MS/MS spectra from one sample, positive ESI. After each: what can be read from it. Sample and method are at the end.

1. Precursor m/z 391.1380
{"peak_list": {"137.0598": [13.34, "C8H9O2+"], "149.0231": [100.00, "C8H5O3+"], "189.0909": [4.50, "C12H13O2+"], "219.1012": [15.60, "C13H15O3+ (C7H8O5 lost)"], "233.0810": [12.98, "C13H13O4+ (C7H10O4 lost)"], "249.1129": [9.70, "C14H17O4+ (C6H6O4 lost)"]}}
-> Ion C20H23O8+, likely [M+H]+ of C20H22O8; structure open. Estimated probability 0.80. Eluted at 9.0 min.

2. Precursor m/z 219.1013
{"peak_list": {"67.0542": [12.66, "C5H7+ (C8H8O3 lost)"], "109.1011": 38.31, "129.0695": [7.37, "C10H9+ (C3H6O3 lost)"], "131.0855": [19.20, "C10H11+ (C3H4O3 lost)"], "139.1116": 8.92, "141.0695": [10.17, "C11H9+ (C2H6O3 lost)"], "155.1064": 26.12, "157.0645": [11.40, "C11H9O+ (C2H6O2 lost)"], "159.0803": [23.49, "C11H11O+ (C2H4O2 lost)"], "169.0644": [9.16, "C12H9O+ (CH6O2 lost)"], "174.0674": [25.32, "C11H10O2+•"], "175.0745": [8.82, "C11H11O2+ (C2H4O lost)"], "185.1168": 6.74, "186.0673": 7.21, "189.0907": [100.00, "C12H13O2+ (CH2O lost)"], "190.0942": 8.22, "201.0907": [38.06, "C13H13O2+ (H2O lost)"], "219.1012": [75.73, "C13H15O3+ (precursor)"]}}
-> The ion is C13H15O3+. Estimated probability 1.00. May be an in-source fragment of scan 1. Eluted at 9.0 min.

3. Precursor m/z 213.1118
{"peak_list": {"67.0542": [11.16, "C5H7+ (C6H10O4 lost)"], "79.0541": [9.11, "C6H7+ (C5H10O4 lost)"], "81.0697": [8.24, "C6H9+ (C5H8O4 lost)"], "93.0698": [14.25, "C7H9+ (C4H8O4 lost)"], "95.0854": [15.00, "C7H11+ (C4H6O4 lost)"], "97.0648": [10.32, "C6H9O+ (C5H8O3 lost)"], "107.0854": [13.60, "C8H11+ (C3H6O4 lost)"], "109.1011": [9.86, "C8H13+ (C3H4O4 lost)"], "119.0855": [8.40, "C9H11+ (C2H6O4 lost)"], "121.1011": [22.00, "C9H13+ (C2H4O4 lost)"], "131.0854": [8.54, "C10H11+ (CH6O4 lost)"], "139.1115": [28.12, "C9H15O+ (C2H2O3 lost)"], "149.0960": [24.33, "C10H13O+ (CH2O2 + H2O lost)"], "155.1066": [8.27, "C9H15O2+ (C2H2O2 lost)"], "167.0699": [10.57, "C9H11O3+ (C2H6O lost)"], "167.1064": [100.00, "C10H15O2+ (CH2O2 lost)"], "181.0492": 25.85, "195.1019": [10.63, "C11H15O3+ (H2O lost)"]}}
-> Ion C11H17O4+, likely [M+H]+ of C11H16O4; structure open. Estimated probability 0.82. Eluted at 9.0 min.
Structure candidates for C11H16O4 [M+H]+, most likely first: 3,4-Methyleneazelaic acid, C=C(CCCCC(=O)O)C(=C)CC(=O)O: 10%; none of these: 90%

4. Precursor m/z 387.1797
{"peak_list": {"107.0490": [10.94, "C7H7O+"], "131.0490": [17.70, "C9H7O+"], "133.0643": [11.30, "C9H9O+"], "137.0597": [9.77, "C8H9O2+"], "145.0646": [8.23, "C10H9O+"], "147.0441": [8.94, "C9H7O2+"], "151.0751": [14.67, "C9H11O2+"], "161.0595": [23.52, "C10H9O2+"], "163.0751": [58.54, "C10H11O2+"], "167.0700": [100.00, "C9H11O3+"], "179.0701": [8.78, "C10H11O3+"], "181.0855": [25.68, "C10H13O3+"], "187.0748": [11.41, "C12H11O2+"], "193.0495": [7.57, "C10H9O4+ (C12H18O2 lost)"], "193.0858": [78.56, "C11H13O3+ (C11H14O3 lost)"], "194.0535": 7.61, "323.1275": [12.51, "C20H19O4+ (C2H8O2 lost)"], "355.1534": [8.37, "C21H23O5+ (CH4O lost)"]}}
-> The ion is C22H27O6+. Estimated probability 0.95. Eluted at 9.0 min.
Structure candidates for C22H28O7 [M+H-H2O]+, most likely first: COCC=Cc1ccc(OC(CO)Cc2cc(OC)c(O)c(OC)c2)c(OC)c1 (in silico): 12%; COCC=Cc1ccc(OC(COC)C(O)c2ccc(O)c(OC)c2)c(OC)c1: 8%; none of these: 80%

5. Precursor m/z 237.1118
{"peak_list": {"67.0543": [7.49, "C5H7+ (C8H10O4 lost)"], "89.0597": [8.40, "C4H9O2+ (C9H8O2 lost)"], "109.1011": [27.17, "C8H13+ (C5H4O4 lost)"], "129.0696": [6.25, "C10H9+ (C3H8O4 lost)"], "131.0854": [16.50, "C10H11+ (C3H6O4 lost)"], "141.0696": [7.40, "C11H9+ (C2H8O4 lost)"], "155.1064": [45.00, "C9H15O2+ (C4H2O2 lost)"], "156.1095": 7.35, "157.0649": [10.49, "C11H9O+ (C2H8O3 lost)"], "159.0802": [23.55, "C11H11O+ (C2H6O3 lost)"], "169.0646": [7.57, "C12H9O+ (CH8O3 lost)"], "174.0673": [17.46, "C11H10O2+•"], "175.0753": [9.70, "C11H11O2+ (C2H6O2 lost)"], "189.0908": [95.26, "C12H13O2+ (CH4O2 lost)"], "191.1066": [8.72, "C12H15O2+ (CH2O2 lost)"], "201.0907": [33.79, "C13H13O2+ (2 H2O lost)"], "219.1013": [100.00, "C13H15O3+ (H2O lost)"], "220.1054": 9.47}}
-> Ion C13H17O4+, likely [M+H]+ of C13H16O4; structure open. Estimated probability 0.96. Eluted at 9.0 min.
Structure candidates for C13H16O4 [M+H]+, most likely first: COc1cc(C2OCC3COCC32)ccc1O: 34%; COc1cc(C23COCC2COC3)ccc1O: 14%; none of these: 52%

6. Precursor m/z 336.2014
{"peak_list": {"67.0540": [13.10, "C5H7+"], "93.0697": [14.04, "C7H9+"], "97.0648": [16.55, "C6H9O+"], "107.0490": [41.41, "C7H7O+"], "119.0854": [13.90, "C9H11+"], "121.1010": [30.40, "C9H13+"], "135.1168": [37.65, "C10H15+"], "145.1011": [45.68, "C11H13+ (C4H17NO7 lost)"], "163.1114": [100.00, "C11H15O+ (C4H15NO6 lost)"], "173.0957": [54.79, "C12H13O+ (C3H17NO6 lost)"], "181.1217": [25.49, "C11H17O2+ (C4H13NO5 lost)"], "191.1064": [65.28, "C12H15O2+ (C3H15NO5 lost)"], "209.1170": [38.96, "C12H17O3+ (C3H13NO4 lost)"], "227.1271": [44.80, "C12H19O4+ (C3H11NO3 lost)"], "245.1367": [26.27, "C12H21O5+ (C3H9NO2 lost)"], "265.1430": [52.25, "C15H21O4+ (H9NO3 lost)"], "283.1534": [81.40, "C15H23O5+ (2 H2O + NH3 lost)"], "301.1640": [48.00, "C15H25O6+ (H2O + NH3 lost)"]}}
-> Ion C15H30NO7+, likely [M+NH4]+ of C15H26O7; structure open. Estimated probability 0.99. Eluted at 9.0 min.

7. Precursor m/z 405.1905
{"peak_list": {"107.0491": [4.87, "C7H7O+"], "131.0489": [6.95, "C9H7O+"], "133.0646": [4.56, "C9H9O+"], "161.0592": [8.15, "C10H9O2+"], "163.0750": [17.15, "C10H11O2+"], "167.0699": [100.00, "C9H11O3+"], "168.0735": 4.66, "181.0855": [6.67, "C10H13O3+"], "193.0856": [25.76, "C11H13O3+"]}}
-> The ion is C22H29O7+. Estimated probability 1.00. Eluted at 9.0 min.

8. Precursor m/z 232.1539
{"peak_list": {"55.0544": [7.47, "C4H7+ (C7H15NO4 lost)"], "67.0542": [11.55, "C5H7+ (C6H15NO4 lost)"], "81.0334": [23.17, "C5H5O+ (C6H17NO3 lost)"], "95.0855": [22.39, "C7H11+ (C4H11NO4 lost)"], "107.0854": [10.39, "C8H11+ (C3H11NO4 lost)"], "109.1010": [25.90, "C8H13+ (C3H9NO4 lost)"], "121.1007": [9.56, "C9H13+ (C2H9NO4 lost)"], "133.1010": [29.15, "C10H13+ (CH9NO4 lost)"], "139.1117": [10.72, "C9H15O+ (C2H7NO3 lost)"], "149.0957": [12.26, "C10H13O+ (CH9NO3 lost)"], "151.1114": [12.46, "C10H15O+ (CH7NO3 lost)"], "167.1066": [100.00, "C10H15O2+ (CH7NO2 lost)"], "168.1103": 9.08, "173.0963": 7.87, "179.1069": [33.33, "C11H15O2+ (2 H2O + NH3 lost)"], "195.1015": 7.59, "197.1172": [31.96, "C11H17O3+ (H2O + NH3 lost)"], "215.0705": 8.89}}
-> Ion C11H22NO4+, likely [M+NH4]+ of C11H18O4; structure open. Estimated probability 0.98. Eluted at 9.1 min.

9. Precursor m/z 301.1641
{"peak_list": {"67.0542": [35.74, "C5H7+"], "79.0540": [39.11, "C6H7+"], "83.0490": [27.93, "C5H7O+"], "93.0698": [35.35, "C7H9+"], "101.0594": [38.60, "C5H9O2+"], "107.0487": [37.45, "C7H7O+ (C8H18O5 lost)"], "111.0438": [39.36, "C6H7O2+ (C9H18O4 lost)"], "119.0853": [29.05, "C9H11+ (C6H14O6 lost)"], "121.1010": [70.90, "C9H13+ (C6H12O6 lost)"], "135.1163": [69.92, "C10H15+ (C5H10O6 lost)"], "145.1007": [72.95, "C11H13+ (C4H12O6 lost)"], "149.0961": [27.27, "C10H13O+ (C5H12O5 lost)"], "153.1274": [30.76, "C10H17O+ (C5H8O5 lost)"], "163.1114": [100.00, "C11H15O+ (C4H10O5 lost)"], "173.0957": [45.80, "C12H13O+ (C3H12O5 lost)"], "181.1222": [48.44, "C11H17O2+ (C4H8O4 lost)"], "191.1067": [50.39, "C12H15O2+ (C3H10O4 lost)"], "258.1958": 67.63}}
-> The ion is C15H25O6+. Estimated probability 0.99. Eluted at 9.1 min.

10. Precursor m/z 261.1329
{"peak_list": {"67.0542": [30.18, "C5H7+ (C7H14O6 lost)"], "91.0541": [21.61, "C7H7+ (C5H14O6 lost)"], "95.0491": [21.15, "C6H7O+ (C6H14O5 lost)"], "107.0488": [17.96, "C7H7O+ (C5H14O5 lost)"], "107.0855": [17.79, "C8H11+ (C4H10O6 lost)"], "109.1007": [26.44, "C8H13+ (C4H8O6 lost)"], "119.0856": [19.32, "C9H11+ (C3H10O6 lost)"], "127.1116": [16.46, "C8H15O+ (C4H6O5 lost)"], "133.1009": [60.64, "C10H13+ (C2H8O6 lost)"], "143.0855": [19.01, "C11H11+ (CH10O6 lost)"], "151.1117": [31.40, "C10H15O+ (C2H6O5 lost)"], "153.0908": [20.02, "C9H13O2+ (C3H8O4 lost)"], "161.0959": [100.00, "C11H13O+ (CH8O5 lost)"], "179.1064": [42.33, "C11H15O2+ (CH6O4 lost)"], "189.0910": [45.90, "C12H13O2+ (H8O4 lost)"], "197.1172": [49.44, "C11H17O3+ (CH2O2 + H2O lost)"], "207.1017": [26.44, "C12H15O3+ (3 H2O lost)"], "243.1220": [25.56, "C12H19O5+ (H2O lost)"]}}
-> Ion C12H21O6+, likely [M+H]+ of C12H20O6; structure open. Estimated probability 0.91. Eluted at 9.1 min.
Structure candidates for C12H20O6 [M+H]+, most likely first: O=C(O)CCCCCCCC(=O)CC(O)C(=O)O (in silico): 7%; 8-[(2S,4S)-2,4-dihydroxy-3-oxooxolan-2-yl]octanoic acid, O=C(O)CCCCCCCC1(O)OCC(O)C1=O: 4%; none of these: 89%

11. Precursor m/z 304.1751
{"peak_list": {"69.0698": [76.27, "C5H9+"], "81.0695": [7.03, "C6H9+"], "91.0538": [6.78, "C7H7+"], "93.0699": [31.71, "C7H9+"], "111.1166": [63.82, "C8H15+ (C6H11NO6 lost)"], "119.0853": [21.28, "C9H11+ (C5H15NO6 lost)"], "121.1011": [15.53, "C9H13+ (C5H13NO6 lost)"], "131.0856": [16.47, "C10H11+ (C4H15NO6 lost)"], "137.0595": [100.00, "C8H9O2+ (C6H17NO4 lost)"], "138.0633": 9.33, "147.0804": [24.58, "C10H11O+ (C4H15NO5 lost)"], "149.0959": [42.82, "C10H13O+ (C4H13NO5 lost)"], "165.0909": [25.34, "C10H13O2+ (C4H13NO4 lost)"], "195.1011": [64.65, "C11H15O3+ (C3H11NO3 lost)"], "213.1113": [53.32, "C11H17O4+ (C3H9NO2 lost)"], "233.1542": 7.03, "269.1368": [35.72, "C14H21O5+ (H2O + NH3 lost)"], "286.2183": 30.18}}
-> Ion C14H26NO6+, likely [M+NH4]+ of C14H22O6; structure open. Estimated probability 0.96. Eluted at 9.1 min.

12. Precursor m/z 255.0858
{"peak_list": {"69.0696": [4.52, "C5H9+ (C7H6O6 lost)"], "93.0695": [5.77, "C7H9+ (C5H6O6 lost)"], "107.0487": [18.02, "C7H7O+ (C5H8O5 lost)"], "109.1005": [5.68, "C8H13+ (C4H2O6 lost)"], "123.0444": [5.53, "C7H7O2+ (C5H8O4 lost)"], "135.0438": [6.35, "C8H7O2+ (C4H8O4 lost)"], "140.0464": [29.44, "C7H8O3+•"], "155.0700": [100.00, "C8H11O3+ (C4H4O3 lost)"], "156.0732": 4.71, "163.0386": [58.30, "C9H7O3+ (C3H8O3 lost)"], "163.0752": [6.28, "C10H11O2+ (C2H4O4 lost)"], "167.0695": [17.41, "C9H11O3+ (C3H4O3 lost)"], "169.0509": 5.65, "170.0569": [14.47, "C8H10O4+•"], "195.0649": [24.37, "C10H11O4+ (C2H4O2 lost)"], "213.0755": [81.84, "C10H13O5+ (C2H2O lost)"], "214.0788": 5.92, "214.2162": 7.95}}
-> Ion C12H15O6+, likely [M+H]+ of C12H14O6; structure open. Class: Organooxygen compounds. Estimated probability 0.98. Eluted at 9.1 min.
Structure candidates for C12H14O6 [M+H]+, most likely first: [4-(2-hydroxyacetyl)-2,6-dimethoxyphenyl] acetate, COc1cc(C(=O)CO)cc(OC)c1OC(C)=O: 35%; COc1cc(C(=O)COC(C)=O)cc(OC)c1O (in silico): 3%; none of these: 62%

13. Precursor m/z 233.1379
{"peak_list": {"67.0542": [7.28, "C5H7+ (C6H14O5 lost)"], "81.0696": [6.24, "C6H9+ (C5H12O5 lost)"], "91.0542": [15.70, "C7H7+ (C4H14O5 lost)"], "105.0696": [5.81, "C8H9+ (C3H12O5 lost)"], "107.0854": [10.62, "C8H11+ (C3H10O5 lost)"], "109.1010": [20.52, "C8H13+ (C3H8O5 lost)"], "111.0438": 6.48, "133.1010": [100.00, "C10H13+ (CH8O5 lost)"], "134.1042": 4.91, "151.1115": [54.88, "C10H15O+ (CH6O4 lost)"], "155.0702": 7.31, "161.0960": [14.64, "C11H13O+ (H8O4 lost)"], "173.0807": 10.61, "179.1062": [20.20, "C11H15O2+ (3 H2O lost)"], "193.0490": 10.62, "197.1171": [14.44, "C11H17O3+ (2 H2O lost)"], "215.1271": [9.22, "C11H19O4+ (H2O lost)"], "217.1066": 22.57}}
-> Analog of Hydroxysebacic acid (O=C(O)CCCCCCC(O)CC(=O)O); mass difference +14.0157, +CH2. That gives C11H20O5 ([M+H]+). Treat the relationship as a lead only. Eluted at 9.1 min.

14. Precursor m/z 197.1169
{"peak_list": {"67.0543": [27.64, "C5H7+ (C6H10O3 lost)"], "81.0335": [29.47, "C5H5O+ (C6H12O2 lost)"], "81.0700": [22.97, "C6H9+ (C5H8O3 lost)"], "91.0542": [39.48, "C7H7+ (C4H10O3 lost)"], "93.0698": [15.91, "C7H9+ (C4H8O3 lost)"], "95.0855": [21.56, "C7H11+ (C4H6O3 lost)"], "105.0697": [22.06, "C8H9+ (C3H8O3 lost)"], "107.0855": [17.29, "C8H11+ (C3H6O3 lost)"], "109.1011": [28.93, "C8H13+ (C3H4O3 lost)"], "113.9636": 48.19, "127.0408": 16.58, "133.1011": [100.00, "C10H13+ (CH2O2 + H2O lost)"], "136.0463": 33.03, "145.0515": 16.58, "151.0385": 17.05, "151.1119": [35.94, "C10H15O+ (CH2O2 lost)"], "161.0965": [23.45, "C11H13O+ (2 H2O lost)"], "179.1068": [29.17, "C11H15O2+ (H2O lost)"]}}
-> The ion is C11H17O3+. Estimated probability 1.00. Eluted at 9.1 min.
Structure candidates for C11H16O3 [M+H]+, most likely first: Loliolide, CC1(C)CC(O)CC2(C)OC(=O)C=C12: 13%; 1-oxacyclododec-9-ene-2,12-dione, O=C1CC=CCCCCCCC(=O)O1: 4%; none of these: 83%

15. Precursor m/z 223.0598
{"peak_list": {"97.9686": 3.73, "113.9635": 8.81, "141.9583": 10.63, "149.0231": [92.29, "C8H5O3+ (C3H6O2 lost)"], "150.0262": 4.64, "161.0595": [4.49, "C10H9O2+ (CH2O3 lost)"], "163.0390": [5.80, "C9H7O3+ (C2H4O2 lost)"], "177.0544": [9.84, "C10H9O3+ (CH2O2 lost)"], "190.0260": [9.44, "C10H6O4+•"], "208.0361": [19.19, "C10H8O5+•"], "223.0596": [100.00, "C11H11O5+ (precursor)"]}}
-> The ion is C11H11O5+. Estimated probability 1.00. Eluted at 9.1 min.

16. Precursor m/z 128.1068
{"peak_list": {"55.0545": [87.99, "C4H7+ (C3H7NO lost)"], "59.0493": [11.76, "C3H7O+ (C4H7N lost)"], "67.0541": [13.60, "C5H7+ (C2H7NO lost)"], "69.0699": [82.71, "C5H9+ (C2H5NO lost)"], "71.0491": [35.91, "C4H7O+ (C3H7N lost)"], "75.0094": 7.92, "79.0538": [8.21, "C6H7+ (CH7NO lost)"], "81.0697": [28.91, "C6H9+ (CH5NO lost)"], "82.0174": 8.27, "83.0492": [7.89, "C5H7O+ (C2H7N lost)"], "83.0853": [100.00, "C6H11+ (CH3NO lost)"], "87.0443": 7.82, "96.0331": 10.08, "101.0596": 10.34, "109.1013": 34.28, "110.1046": 8.20, "111.0802": [25.66, "C7H11O+ (NH3 lost)"], "128.1067": [73.19, "C7H14NO+ (precursor)"]}}
-> The ion is C7H14NO+. Estimated probability 0.99. Eluted at 9.1 min.

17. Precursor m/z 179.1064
{"peak_list": {"56.9651": 31.96, "75.0260": 17.79, "89.0596": 15.93, "91.0542": [45.56, "C7H7+ (C4H8O2 lost)"], "95.0490": [15.78, "C6H7O+ (C5H8O lost)"], "105.0335": [15.61, "C7H5O+ (C4H10O lost)"], "105.0697": [26.93, "C8H9+ (C3H6O2 lost)"], "118.0320": 13.55, "119.0491": [17.76, "C8H7O+ (C3H8O lost)"], "119.0854": [32.96, "C9H11+ (C2H4O2 lost)"], "133.1010": [100.00, "C10H13+ (CH2O2 lost)"], "143.0855": [32.42, "C11H11+ (2 H2O lost)"], "147.0439": 49.10, "150.0266": 22.05, "151.1119": [14.72, "C10H15O+ (CO lost)"], "161.0597": 18.19, "161.0958": [98.14, "C11H13O+ (H2O lost)"], "179.1064": [74.46, "C11H15O2+ (precursor)"]}}
-> The ion is C11H15O2+. Possibly formed in the source. Estimated probability 1.00. Eluted at 9.1 min.

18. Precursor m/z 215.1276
{"peak_list": {"67.0542": [9.94, "C5H7+ (C6H12O4 lost)"], "79.0542": [5.18, "C6H7+ (C5H12O4 lost)"], "81.0698": [7.27, "C6H9+ (C5H10O4 lost)"], "91.0541": [21.58, "C7H7+ (C4H12O4 lost)"], "93.0698": [6.67, "C7H9+ (C4H10O4 lost)"], "95.0853": [4.05, "C7H11+ (C4H8O4 lost)"], "105.0697": [8.80, "C8H9+ (C3H10O4 lost)"], "107.0854": [14.10, "C8H11+ (C3H8O4 lost)"], "109.1010": [23.18, "C8H13+ (C3H6O4 lost)"], "123.1168": [5.84, "C9H15+ (C2H4O4 lost)"], "133.1010": [100.00, "C10H13+ (CH6O4 lost)"], "134.1044": 5.38, "151.1115": [47.83, "C10H15O+ (CH2O2 + H2O lost)"], "161.0959": [15.48, "C11H13O+ (3 H2O lost)"], "179.1064": [13.31, "C11H15O2+ (2 H2O lost)"], "197.1170": [19.29, "C11H17O3+ (H2O lost)"], "198.1484": 11.77, "215.1273": [16.44, "C11H19O4+ (precursor)"]}}
-> The ion is C11H19O4+. Estimated probability 1.00. Eluted at 9.2 min.

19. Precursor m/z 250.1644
{"peak_list": {"67.0543": 4.93, "91.0542": [11.49, "C7H7+ (C4H17NO5 lost)"], "93.0699": [4.89, "C7H9+ (C4H15NO5 lost)"], "105.0697": [4.16, "C8H9+ (C3H15NO5 lost)"], "107.0854": [8.75, "C8H11+ (C3H13NO5 lost)"], "109.1011": [17.94, "C8H13+ (C3H11NO5 lost)"], "118.0777": 5.80, "133.1010": [100.00, "C10H13+ (CH11NO5 lost)"], "134.1046": 5.25, "149.0230": 4.39, "151.1116": [71.53, "C10H15O+ (CH9NO4 lost)"], "161.0959": [34.40, "C11H13O+ (H11NO4 lost)"], "162.0987": 4.95, "169.1223": [9.68, "C10H17O2+ (CH7NO3 lost)"], "179.1064": [41.14, "C11H15O2+ (H9NO3 lost)"], "197.1170": [65.28, "C11H17O3+ (2 H2O + NH3 lost)"], "198.1205": 4.19, "215.1276": [37.96, "C11H19O4+ (H2O + NH3 lost)"]}}
-> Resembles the [M+NH4]+ spectrum of 2-(6-hydroxyhexyl)-3-methylidenebutanedioic acid (C=C(C(=O)O)C(CCCCCCO)C(=O)O, m/z 248.1492); the precursor differs by +H2. That gives C11H20O5 ([M+NH4]+). Reads as two more hydrogens (a reduced form). The scaffold is a hypothesis. Eluted at 9.2 min.

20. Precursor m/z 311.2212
{"peak_list": {"55.0545": [27.12, "C4H7+"], "67.0541": [34.94, "C5H7+"], "69.0699": [67.87, "C5H9+"], "79.0540": [44.68, "C6H7+"], "81.0698": [100.00, "C6H9+"], "93.0697": [34.30, "C7H9+"], "95.0855": [36.77, "C7H11+"], "97.1008": [26.90, "C7H13+"], "105.0697": [35.01, "C8H9+"], "107.0855": [59.42, "C8H11+"], "109.1010": [29.15, "C8H13+"], "125.0958": [79.44, "C8H13O+ (C10H18O3 lost)"], "131.0852": [32.01, "C10H11+ (C8H20O4 lost)"], "133.1010": [31.47, "C10H13+ (C8H18O4 lost)"], "147.1166": [28.74, "C11H15+ (C7H16O4 lost)"], "171.1010": [32.71, "C9H15O3+ (C9H16O lost)"], "235.1688": [29.27, "C15H23O2+ (C3H8O2 lost)"], "275.2007": [46.83, "C18H27O2+ (2 H2O lost)"]}}
-> The ion is C18H31O4+. Estimated probability 1.00. Eluted at 9.2 min.

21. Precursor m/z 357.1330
{"peak_list": {"118.0775": [20.90, "C9H10+•"], "135.0800": [6.67, "C9H11O+"], "137.0594": [41.41, "C8H9O2+"], "147.0435": [5.20, "C9H7O2+"], "161.0958": [100.00, "C11H13O+ (C9H8O5 lost)"], "162.0670": 5.19, "162.0999": 14.27, "163.0748": [9.81, "C10H11O2+ (C10H10O4 lost)"], "175.0751": [9.88, "C11H11O2+ (C9H10O4 lost)"], "176.1192": [28.69, "C12H16O+•"], "177.0909": [48.39, "C11H13O2+ (C9H8O4 lost)"], "178.0939": 6.30, "187.0759": [4.92, "C12H11O2+ (C8H10O4 lost)"], "203.0701": [16.09, "C12H11O3+ (C8H10O3 lost)"], "249.1846": 77.10, "250.1876": 20.63, "277.0854": [6.40, "C18H13O3+ (C2H8O3 lost)"], "294.0884": [11.77, "C18H14O4+•"]}}
-> The ion is C20H21O6+. Estimated probability 0.94. Eluted at 9.2 min.
Structure candidates, most likely first: Pluviatilol, COc1cc(C2OCC3C(c4ccc5c(c4)OCO5)OCC23)ccc1O as [M+H]+: 8%; 6-hydroxypinoresinol, COc1cc(C2OCC3C2COC3(O)c2ccc(O)c(OC)c2)ccc1O as [M+H-H2O]+: 4%; Balanophonin, COc1cc(C2Oc3c(OC)cc(C=CC=O)cc3C2CO)ccc1O as [M+H]+: 4%; none of these: 84%

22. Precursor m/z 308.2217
{"peak_list": {"59.0492": [1.49, "C3H7O+"], "67.0540": [1.37, "C5H7+"], "81.0697": [2.11, "C6H9+"], "93.0698": [1.58, "C7H9+"], "95.0851": [1.53, "C7H11+"], "152.0563": 4.75, "227.0358": 1.80, "245.0468": 3.67, "290.2108": [30.08, "C18H28NO2+ (H2O lost)"], "291.2145": 1.59, "308.2214": [100.00, "C18H30NO3+ (precursor)"]}}
-> Ion C18H30NO3+, likely [M+H]+ of C18H29NO3; structure open. Estimated probability 0.95. Eluted at 9.2 min.

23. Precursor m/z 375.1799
{"peak_list": {"105.0698": [6.58, "C8H9+"], "119.0492": [8.81, "C8H7O+"], "131.0495": [6.07, "C9H7O+"], "133.0649": [12.95, "C9H9O+"], "137.0596": [38.31, "C8H9O2+"], "147.0440": [57.42, "C9H7O2+"], "151.0755": [5.62, "C9H11O2+"], "161.0596": [42.97, "C10H9O2+"], "162.0626": 4.52, "163.0751": [13.55, "C10H11O2+"], "167.0705": [13.77, "C9H11O3+"], "177.0910": [6.52, "C11H13O2+ (C10H14O4 lost)"], "179.0701": [100.00, "C10H11O3+ (C11H16O3 lost)"], "180.0736": 5.16, "193.0862": [6.64, "C11H13O3+ (C10H14O3 lost)"]}}
-> The ion is C21H27O6+. Estimated probability 0.99. Eluted at 9.2 min.

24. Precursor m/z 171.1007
{"peak_list": {"57.0338": [24.95, "C3H5O+ (C6H10O2 lost)"], "67.0542": [30.71, "C5H7+ (C4H8O3 lost)"], "79.0542": [45.83, "C6H7+ (C3H8O3 lost)"], "81.0698": [18.46, "C6H9+ (C3H6O3 lost)"], "89.0707": 25.93, "93.0697": [54.59, "C7H9+ (C2H6O3 lost)"], "95.0854": [100.00, "C7H11+ (C2H4O3 lost)"], "107.0853": [54.30, "C8H11+ (CH2O2 + H2O lost)"], "109.1012": [55.76, "C8H13+ (CH2O3 lost)"], "111.0802": [19.34, "C7H11O+ (C2H4O2 lost)"], "119.0854": 55.27, "125.0960": [33.45, "C8H13O+ (CH2O2 lost)"], "130.9663": 30.83, "135.0803": [27.49, "C9H11O+ (2 H2O lost)"], "137.0959": 64.70, "153.0910": [23.90, "C9H13O2+ (H2O lost)"], "155.1064": 91.89, "171.0992": 33.52}}
-> The ion is C9H15O3+. Estimated probability 1.00. Eluted at 9.3 min.

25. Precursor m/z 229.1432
{"peak_list": {"57.0336": [7.82, "C3H5O+ (C9H16O3 lost)"], "67.0542": [49.37, "C5H7+ (C7H14O4 lost)"], "79.0540": [6.54, "C6H7+ (C6H14O4 lost)"], "81.0698": [12.10, "C6H9+ (C6H12O4 lost)"], "91.0541": [7.62, "C7H7+ (C5H14O4 lost)"], "93.0697": [9.09, "C7H9+ (C5H12O4 lost)"], "95.0854": [15.99, "C7H11+ (C5H10O4 lost)"], "105.0697": [15.91, "C8H9+ (C4H12O4 lost)"], "107.0854": [39.26, "C8H11+ (C4H10O4 lost)"], "109.1010": [100.00, "C8H13+ (C4H8O4 lost)"], "119.0854": [14.82, "C9H11+ (C3H10O4 lost)"], "133.1008": [7.43, "C10H13+ (C2H8O4 lost)"], "135.1166": [7.68, "C10H15+ (C2H6O4 lost)"], "137.0954": [12.08, "C9H13O+ (C3H8O3 lost)"], "155.1065": [18.70, "C9H15O2+ (C3H6O2 lost)"], "175.1478": 19.84, "193.1596": 13.01, "229.1419": [41.38, "C12H21O4+ (precursor)"]}}
-> Ion C12H21O4+, likely [M+H]+ of C12H20O4; structure open. Estimated probability 0.90. Eluted at 9.3 min.

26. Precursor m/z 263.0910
{"peak_list": {"67.0540": [8.00, "C5H7+ (C9H8O5 lost)"], "109.1009": 15.97, "155.1062": 6.77, "191.0336": [100.00, "C10H7O4+ (C4H8O lost)"], "192.0363": 6.44, "217.0855": [9.84, "C13H13O3+ (CH2O2 lost)"], "229.1440": 13.85, "245.0805": [17.99, "C14H13O4+ (H2O lost)"], "263.0908": [73.73, "C14H15O5+ (precursor)"]}}
-> The ion is C14H15O5+. Estimated probability 1.00. Eluted at 9.3 min.

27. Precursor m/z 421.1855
{"peak_list": {"123.0439": [28.86, "C7H7O2+"], "137.0601": [8.98, "C8H9O2+"], "140.0468": 4.53, "145.0645": [4.89, "C10H9O+"], "153.0541": [12.21, "C8H9O3+"], "161.0592": [6.12, "C10H9O2+"], "167.0700": [68.16, "C9H11O3+"], "168.0733": 4.73, "179.0697": [7.06, "C10H11O3+"], "181.0853": [7.10, "C10H13O3+"], "183.0649": [100.00, "C9H11O4+"], "184.0690": 4.94, "193.0856": [14.26, "C11H13O3+"], "205.0862": [4.47, "C12H13O3+"], "231.1016": [5.08, "C14H15O3+ (C8H14O5 lost)"], "233.1169": [17.80, "C14H17O3+ (C8H12O5 lost)"], "249.1120": [9.48, "C14H17O4+ (C8H12O4 lost)"], "250.1145": 5.94}}
-> Ion C22H29O8+, likely [M+H]+ of C22H28O8; structure open. Estimated probability 0.91. Eluted at 9.3 min.
Structure candidates for C22H28O8 [M+H]+, most likely first: COc1cc(CC2COCC2Cc2cc(OC)c(O)c(OC)c2O)cc(OC)c1O (in silico): 16%; none of these: 84%

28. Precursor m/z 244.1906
{"peak_list": {"71.0489": [19.98, "C4H7O+ (C9H19NO2 lost)"], "81.0697": [19.89, "C6H9+ (C7H17NO3 lost)"], "93.0697": [15.05, "C7H9+ (C6H17NO3 lost)"], "95.0852": [20.45, "C7H11+ (C6H15NO3 lost)"], "105.0698": [26.25, "C8H9+ (C5H17NO3 lost)"], "107.0853": [30.96, "C8H11+ (C5H15NO3 lost)"], "109.1010": [19.01, "C8H13+ (C5H13NO3 lost)"], "119.0854": [89.94, "C9H11+ (C4H15NO3 lost)"], "121.1011": [22.01, "C9H13+ (C4H13NO3 lost)"], "125.0957": [30.79, "C8H13O+ (C5H13NO2 lost)"], "131.0852": [36.52, "C10H11+ (C3H15NO3 lost)"], "133.1010": [73.83, "C10H13+ (C3H13NO3 lost)"], "143.1064": [30.52, "C8H15O2+ (C5H11NO lost)"], "149.1322": [22.40, "C11H17+ (C2H9NO3 lost)"], "151.1115": [77.83, "C10H15O+ (C3H11NO2 lost)"], "173.1323": [100.00, "C13H17+ (H9NO3 lost)"], "191.1431": [47.39, "C13H19O+ (2 H2O + NH3 lost)"], "209.1534": [64.06, "C13H21O2+ (H2O + NH3 lost)"]}}
-> Ion C13H26NO3+, likely [M+NH4]+ of C13H22O3; structure open. Estimated probability 0.96. Eluted at 9.3 min.

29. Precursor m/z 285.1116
{"peak_list": {"161.0595": [12.14, "C10H9O2+ (C7H8O2 lost)"], "221.0592": [21.04, "C15H9O2+ (C2H8O2 lost)"], "225.0904": [23.06, "C15H13O2+ (C2H4O2 lost)"], "243.0305": 9.59, "253.0855": [100.00, "C16H13O3+ (CH4O lost)"], "254.0900": 10.53, "261.0417": 5.09, "285.1113": [12.23, "C17H17O4+ (precursor)"]}}
-> The ion is C17H17O4+. Estimated probability 1.00. Eluted at 9.3 min.

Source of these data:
Organisms in the study include: Bacteria, Fungi
Instrument: Q Exactive Plus
Method: reverse phase LC-MS/MS, Q Exactive Plus
Extract: 50% methanol soak
Material: wood shavings extract
Study: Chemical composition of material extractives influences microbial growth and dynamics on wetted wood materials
